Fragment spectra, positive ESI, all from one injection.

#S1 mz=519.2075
mz 213.110 intens 1000 C11H17O4+
mz 163.059 intens 598 C6H11O5+
mz 145.047 intens 482
mz 127.037 intens 275 C6H7O3+
mz 303.127 intens 229 C10H23O10+
mz 307.105 intens 225
mz 321.129 intens 193 C17H21O6+
mz 167.069 intens 162 C9H11O3+
mz 195.102 intens 161 C11H15O3+
mz 103.034 intens 126
mz 214.116 intens 123
mz 271.082 intens 89 C12H15O7+
mz 283.152 intens 87 C15H23O5+
mz 337.107 intens 80
mz 483.185 intens 67 C23H31O11+ loss of 2 H2O
mz 187.069 intens 59
mz 85.026 intens 57
mz 304.124 intens 56
Assignment: Ion C23H35O13+, likely [M+H]+ of C23H34O13; structure open. Likely class: Saccharolipids. Retention time: 2.5 min.
Structure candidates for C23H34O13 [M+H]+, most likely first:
  COc1cc(CCCO)cc(OC)c1OC1OC(COC(=O)CC(C)(O)CC(=O)O)C(O)C(O)C1O (in silico): 0.16
  not listed: 0.84

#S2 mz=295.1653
mz 295.164 intens 1000 C15H23N2O4+ (precursor)
mz 277.156 intens 810 C15H21N2O3+ loss of H2O
mz 278.160 intens 116
mz 121.034 intens 81
mz 159.054 intens 39 C9H7N2O+
mz 279.136 intens 38 C14H19N2O4+ loss of CH4
mz 293.136 intens 33
Assignment: Level 4: C15H22N2O4 | [M+H]+. Retention time: 3.0 min.

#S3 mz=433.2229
mz 307.169 intens 1000 C21H23O2+
mz 131.046 intens 314
mz 107.046 intens 314
mz 361.180 intens 292 C24H25O3+ loss of H8O4
mz 349.180 intens 238 C23H25O3+ loss of CH8O4
mz 187.111 intens 216 C13H15O+
mz 308.175 intens 196
mz 203.070 intens 154 C12H11O3+
mz 233.078 intens 142 C13H13O4+
mz 147.078 intens 105 C10H11O+
mz 213.126 intens 92 C15H17O+
mz 189.126 intens 80 C13H17O+
mz 173.095 intens 76 C12H13O+
mz 362.185 intens 74
mz 309.179 intens 72
mz 159.078 intens 71
mz 133.062 intens 70
mz 173.060 intens 68 C11H9O2+
Assignment: Ion C24H33O7+, likely [M+H]+ of C24H32O7; structure open. Retention time: 3.0 min.

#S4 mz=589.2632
mz 127.037 intens 1000 C6H7O3+
mz 283.165 intens 689 C19H23O2+
mz 391.195 intens 340 C18H31O9+
mz 107.045 intens 311
mz 177.109 intens 284
mz 145.046 intens 272
mz 349.201 intens 231 C20H29O5+
mz 587.669 intens 224
mz 271.080 intens 222 C12H15O7+
mz 89.054 intens 217
mz 365.144 intens 207 C15H25O10+
mz 247.082 intens 188 C10H15O7+
mz 377.150 intens 176
mz 284.176 intens 169
mz 187.064 intens 159
mz 586.986 intens 157
mz 103.031 intens 147
mz 189.127 intens 140 C13H17O+
Assignment: Composition C31H41O11+; not identified further. This ion alone may not settle the call. Retention time: 3.2 min.

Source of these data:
Sample origin: Homo sapiens
Mass spectrometer: maXis
Clinical group: healthy
Material: skin
Study: DrugMetabolism
Tags: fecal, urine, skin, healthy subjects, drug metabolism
